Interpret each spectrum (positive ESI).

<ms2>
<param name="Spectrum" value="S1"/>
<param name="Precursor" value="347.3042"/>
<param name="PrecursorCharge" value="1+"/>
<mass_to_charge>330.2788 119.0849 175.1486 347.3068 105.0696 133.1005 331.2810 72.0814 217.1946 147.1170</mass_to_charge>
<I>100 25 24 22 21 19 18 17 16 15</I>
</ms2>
Ion formula C22H39N2O+; adduct and structure open. Elutes at 342 s.
Peak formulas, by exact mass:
72.0814: C4H10N+
105.0696: C8H9+
119.0849: C9H11+
133.1005: C10H13+
147.1170: C11H15+
175.1486: C13H19+
217.1946: C16H25+
330.2788: C22H36NO+ (NH3 lost)
347.3068: precursor

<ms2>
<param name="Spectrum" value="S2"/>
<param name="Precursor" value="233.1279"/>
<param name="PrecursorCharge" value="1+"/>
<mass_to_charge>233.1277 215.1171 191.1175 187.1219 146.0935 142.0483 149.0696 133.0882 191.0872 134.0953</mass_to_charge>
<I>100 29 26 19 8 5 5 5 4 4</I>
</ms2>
Ion C13H17N2O2+, likely [M+H]+ of C13H16N2O2; structure open. Elutes at 348 s.
Chance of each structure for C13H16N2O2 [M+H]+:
Aminoglutethimide, CCC1(c2ccc(N)cc2)CCC(=O)NC1=O 10%
something else 90%
Peak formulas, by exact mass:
134.0953: C9H12N+ (C4H5NO2 lost)
149.0696: C8H9N2O+ (C5H8O lost)
187.1219: C12H15N2+ (CH2O2 lost)
191.1175: C11H15N2O+ (C2H2O lost)
215.1171: C13H15N2O+ (H2O lost)
233.1277: precursor

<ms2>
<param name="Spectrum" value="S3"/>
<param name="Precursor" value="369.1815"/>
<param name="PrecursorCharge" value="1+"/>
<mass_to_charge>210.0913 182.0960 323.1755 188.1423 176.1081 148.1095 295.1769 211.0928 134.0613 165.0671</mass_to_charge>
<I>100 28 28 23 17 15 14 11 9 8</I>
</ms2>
Ion C21H25N2O4+, likely [M+H]+ of C21H24N2O4; structure open. Class: Carboxylic acids and derivatives. Elutes at 353 s.
Peak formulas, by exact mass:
182.0960: C13H12N+
188.1423: C13H18N+
210.0913: C14H12NO+
323.1755: C20H23N2O2+ (CH2O2 lost)

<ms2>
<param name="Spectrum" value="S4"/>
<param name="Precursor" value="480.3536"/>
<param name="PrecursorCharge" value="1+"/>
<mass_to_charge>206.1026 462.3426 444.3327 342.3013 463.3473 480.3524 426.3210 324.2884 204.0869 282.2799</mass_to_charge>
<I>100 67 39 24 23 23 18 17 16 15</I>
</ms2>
Ion C24H50NO8+, likely [M+H]+ of C24H49NO8; structure open. Elutes at 375 s.
Peak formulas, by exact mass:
204.0869: C8H14NO5+
206.1026: C8H16NO5+
282.2799: C18H36NO+
426.3210: C24H44NO5+ (3 H2O lost)
444.3327: C24H46NO6+ (2 H2O lost)
462.3426: C24H48NO7+ (H2O lost)
480.3524: precursor

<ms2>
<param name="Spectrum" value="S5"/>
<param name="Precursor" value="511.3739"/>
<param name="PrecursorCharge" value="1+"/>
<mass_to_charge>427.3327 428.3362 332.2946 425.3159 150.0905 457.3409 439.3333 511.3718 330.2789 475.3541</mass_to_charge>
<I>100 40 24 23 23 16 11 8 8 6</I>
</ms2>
Level 4: C28H50N2O6 | [M+H]+. Elutes at 381 s.
Peak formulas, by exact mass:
150.0905: C9H12NO+
330.2789: C22H36NO+
332.2946: C22H38NO+
425.3159: C27H41N2O2+ (CH10O4 lost)
427.3327: C27H43N2O2+ (CH8O4 lost)
457.3409: C28H45N2O3+ (3 H2O lost)
475.3541: C28H47N2O4+ (2 H2O lost)
511.3718: precursor

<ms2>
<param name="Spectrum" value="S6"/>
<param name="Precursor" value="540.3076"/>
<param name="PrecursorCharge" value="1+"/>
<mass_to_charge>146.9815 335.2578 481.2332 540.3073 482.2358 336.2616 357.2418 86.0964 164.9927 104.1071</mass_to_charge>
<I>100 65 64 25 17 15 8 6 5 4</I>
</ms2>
Ion C26H48NNaO7P+, likely [M+Na]+ of C26H48NO7P; structure open. Class: Glycerophospholipids. Elutes at 384 s.
Peak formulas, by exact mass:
86.0964: C5H12N+
104.1071: C5H14NO+
146.9815: C2H5NaO4P+
164.9927: C2H7NaO5P+
335.2578: C21H35O3+
357.2418: C23H33O3+
481.2332: C23H39NaO7P+ (C3H9N lost)
540.3073: precursor

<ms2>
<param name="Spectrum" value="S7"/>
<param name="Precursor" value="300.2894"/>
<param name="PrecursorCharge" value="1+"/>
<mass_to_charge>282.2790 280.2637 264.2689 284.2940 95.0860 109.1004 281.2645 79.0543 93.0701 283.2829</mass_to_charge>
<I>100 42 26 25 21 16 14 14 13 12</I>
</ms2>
Ion formula C18H38NO2+; adduct and structure open. Elutes at 389 s.
Peak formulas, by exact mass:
79.0543: C6H7+
93.0701: C7H9+
95.0860: C7H11+
109.1004: C8H13+
264.2689: C18H34N+ (2 H2O lost)
282.2790: C18H36NO+ (H2O lost)

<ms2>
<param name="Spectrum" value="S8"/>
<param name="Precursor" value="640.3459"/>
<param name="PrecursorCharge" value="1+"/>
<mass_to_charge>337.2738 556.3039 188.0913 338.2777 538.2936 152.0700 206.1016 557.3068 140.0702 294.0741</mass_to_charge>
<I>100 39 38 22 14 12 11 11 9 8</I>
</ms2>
Ion C29H55NO12P+, likely [M+H]+ of C29H54NO12P; structure open. Class: Glycerophospholipids. Elutes at 398 s.
Chance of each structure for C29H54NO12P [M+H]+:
CCCCCC=CCC=CCCCCCCCC(=O)OCC(O)COP(=O)(O)OCCNCC1(O)OCC(O)C(O)C1O 44%
CCCCCC=CCC=CCCCCCCCC(=O)OC(CO)COP(=O)(O)OCCNCC1(O)OCC(O)C(O)C1O 27%
Hexosyl LPE 18:2, CCCCCC=CCC=CCCCCCCCC(=O)OC(CO)COP(=O)(O)OCCNC1OC(CO)C(O)C(O)C1O 6%
something else 23%
Peak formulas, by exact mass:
140.0702: C7H10NO2+
152.0700: C8H10NO2+
188.0913: C8H14NO4+
206.1016: C8H16NO5+
337.2738: C21H37O3+
538.2936: C28H45NO7P+
556.3039: C28H47NO8P+ (CH8O4 lost)

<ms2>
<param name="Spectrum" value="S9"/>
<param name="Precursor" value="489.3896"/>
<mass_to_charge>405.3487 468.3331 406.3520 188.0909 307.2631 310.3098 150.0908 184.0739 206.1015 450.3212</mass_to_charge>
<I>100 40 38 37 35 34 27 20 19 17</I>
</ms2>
Unknown. Elutes at 401 s.

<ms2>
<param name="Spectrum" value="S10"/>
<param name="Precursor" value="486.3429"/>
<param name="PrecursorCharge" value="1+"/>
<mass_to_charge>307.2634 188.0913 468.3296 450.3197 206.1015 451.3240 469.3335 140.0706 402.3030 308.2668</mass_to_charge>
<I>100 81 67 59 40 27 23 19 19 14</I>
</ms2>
Ion formula C26H48NO7+; adduct and structure open. Elutes at 407 s.
Peak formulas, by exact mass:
140.0706: C7H10NO2+
188.0913: C8H14NO4+
206.1015: C8H16NO5+
307.2634: C20H35O2+
450.3197: C26H44NO5+ (2 H2O lost)
468.3296: C26H46NO6+ (H2O lost)

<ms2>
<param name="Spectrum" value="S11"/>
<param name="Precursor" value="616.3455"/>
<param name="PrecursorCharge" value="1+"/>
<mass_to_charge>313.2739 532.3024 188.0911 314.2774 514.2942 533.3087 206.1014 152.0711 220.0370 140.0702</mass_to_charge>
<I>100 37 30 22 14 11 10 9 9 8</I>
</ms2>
Ion C27H55NO12P+, likely [M+H]+ of C27H54NO12P; structure open. Class: Glycerophospholipids. Elutes at 411 s.
Chance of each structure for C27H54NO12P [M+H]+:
CCCCCCCCCCCCCCCC(=O)OCC(O)COP(=O)(O)OCCNCC1(O)OCC(O)C(O)C1O 41%
CCCCCCCCCCCCCCCC(=O)OC(CO)COP(=O)(O)OCCNCC1(O)OCC(O)C(O)C1O 13%
something else 46%
Peak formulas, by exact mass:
140.0702: C7H10NO2+
152.0711: C8H10NO2+
188.0911: C8H14NO4+
206.1014: C8H16NO5+
220.0370: C7H11NO5P+
313.2739: C19H37O3+
514.2942: C26H45NO7P+
532.3024: C26H47NO8P+ (CH8O4 lost)

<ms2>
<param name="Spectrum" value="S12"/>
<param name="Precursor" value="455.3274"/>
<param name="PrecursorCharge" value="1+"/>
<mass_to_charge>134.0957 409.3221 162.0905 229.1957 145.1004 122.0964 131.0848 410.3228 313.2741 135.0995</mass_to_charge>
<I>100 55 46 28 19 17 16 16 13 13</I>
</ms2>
C28H43N2O3+ fits the precursor and fragments; [M+H]+ of C28H42N2O3. Structure not assigned. Elutes at 413 s.
Peak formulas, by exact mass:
122.0964: C8H12N+
131.0848: C10H11+
134.0957: C9H12N+
145.1004: C11H13+
162.0905: C10H12NO+
229.1957: C17H25+
313.2741: C19H37O3+
409.3221: C27H41N2O+ (CH2O2 lost)

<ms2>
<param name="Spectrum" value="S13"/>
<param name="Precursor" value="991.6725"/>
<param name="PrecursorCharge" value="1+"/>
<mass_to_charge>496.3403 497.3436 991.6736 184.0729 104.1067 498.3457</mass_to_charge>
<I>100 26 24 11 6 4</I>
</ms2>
Ion formula C48H101N2O14P2+; adduct and structure open. Class: Glycerophospholipids. Elutes at 420 s.
Peak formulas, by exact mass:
104.1067: C5H14NO+
184.0729: C5H15NO4P+
991.6736: precursor

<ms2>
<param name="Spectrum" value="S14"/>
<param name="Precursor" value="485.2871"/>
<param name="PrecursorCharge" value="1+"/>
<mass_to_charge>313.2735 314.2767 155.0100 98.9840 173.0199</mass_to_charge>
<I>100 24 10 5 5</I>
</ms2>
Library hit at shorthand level: LPG 16:0 | C22H45O9P | [M+H]+. Compound class: lysophosphatidylglycerol. Elutes at 423 s.
Peak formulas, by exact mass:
155.0100: C3H8O5P+
173.0199: C3H10O6P+
313.2735: C19H37O3+

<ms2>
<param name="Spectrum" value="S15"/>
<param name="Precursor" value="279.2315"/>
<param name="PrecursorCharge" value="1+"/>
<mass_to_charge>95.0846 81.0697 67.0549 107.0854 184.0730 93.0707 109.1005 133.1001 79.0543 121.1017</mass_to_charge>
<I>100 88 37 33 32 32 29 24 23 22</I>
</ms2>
Formula only (level 4): ion C18H31O2+; adduct uncertain. Elutes at 425 s.
Peak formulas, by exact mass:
67.0549: C5H7+
79.0543: C6H7+
81.0697: C6H9+
95.0846: C7H11+
107.0854: C8H11+
109.1005: C8H13+
121.1017: C9H13+
133.1001: C10H13+

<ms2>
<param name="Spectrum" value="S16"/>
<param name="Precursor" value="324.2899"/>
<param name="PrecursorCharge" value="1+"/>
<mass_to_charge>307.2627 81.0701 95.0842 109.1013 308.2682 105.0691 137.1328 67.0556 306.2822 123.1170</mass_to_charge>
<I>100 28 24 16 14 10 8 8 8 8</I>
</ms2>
Ion formula C20H38NO2+; adduct and structure open. Elutes at 427 s.
Peak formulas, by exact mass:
81.0701: C6H9+
105.0691: C8H9+
109.1013: C8H13+
123.1170: C9H15+
137.1328: C10H17+
307.2627: C20H35O2+ (NH3 lost)

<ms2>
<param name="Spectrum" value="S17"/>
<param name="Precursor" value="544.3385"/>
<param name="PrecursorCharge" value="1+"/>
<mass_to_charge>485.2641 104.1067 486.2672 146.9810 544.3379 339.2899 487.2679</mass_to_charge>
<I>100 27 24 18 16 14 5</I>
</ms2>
Ion C26H52NNaO7P+, likely [M+Na]+ of C26H52NO7P; structure open. Class: Glycerophospholipids. Elutes at 431 s.
Peak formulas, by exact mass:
104.1067: C5H14NO+
146.9810: C2H5NaO4P+
339.2899: C21H39O3+
485.2641: C23H43NaO7P+ (C3H9N lost)
544.3379: precursor

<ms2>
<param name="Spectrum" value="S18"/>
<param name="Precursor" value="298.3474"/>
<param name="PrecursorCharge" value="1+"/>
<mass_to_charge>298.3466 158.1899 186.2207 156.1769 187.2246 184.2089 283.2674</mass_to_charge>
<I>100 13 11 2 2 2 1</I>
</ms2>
Ion formula C20H44N+; adduct and structure open. Class: Organonitrogen compounds. Elutes at 441 s.
Peak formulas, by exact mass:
158.1899: C10H24N+
186.2207: C12H28N+
298.3466: precursor

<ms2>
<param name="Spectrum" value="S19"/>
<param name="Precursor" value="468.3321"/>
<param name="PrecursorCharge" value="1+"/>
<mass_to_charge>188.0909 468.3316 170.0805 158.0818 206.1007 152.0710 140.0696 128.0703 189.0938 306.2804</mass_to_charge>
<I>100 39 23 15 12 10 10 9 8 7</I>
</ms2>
C26H46NO6+ fits the precursor and fragments; [M+H]+ of C26H45NO6. Structure not assigned. Elutes at 445 s.
Peak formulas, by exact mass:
128.0703: C6H10NO2+
140.0696: C7H10NO2+
152.0710: C8H10NO2+
170.0805: C8H12NO3+
188.0909: C8H14NO4+
206.1007: C8H16NO5+
468.3316: precursor

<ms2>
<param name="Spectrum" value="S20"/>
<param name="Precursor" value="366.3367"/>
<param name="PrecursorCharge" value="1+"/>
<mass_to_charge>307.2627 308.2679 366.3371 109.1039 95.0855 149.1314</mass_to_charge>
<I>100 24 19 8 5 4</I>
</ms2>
Ion C23H44NO2+, likely [M]+ of C23H44NO2; structure open. Elutes at 449 s.
Peak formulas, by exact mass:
95.0855: C7H11+
149.1314: C11H17+
307.2627: C20H35O2+ (C3H9N lost)
366.3371: precursor

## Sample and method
Source given for the study: food metagenome
MS platform: maXis
Run details: setting: solid material, frozen; extract: ethanol-water (19:1); method: C18 reverse phase UHPLC, ESI positive, Bruker maXis impact HD; material: Grain_mixture_only_brewing; food category: food_source_plant
Project: GFOP - Food - Beverage - Data set 1
MassIVE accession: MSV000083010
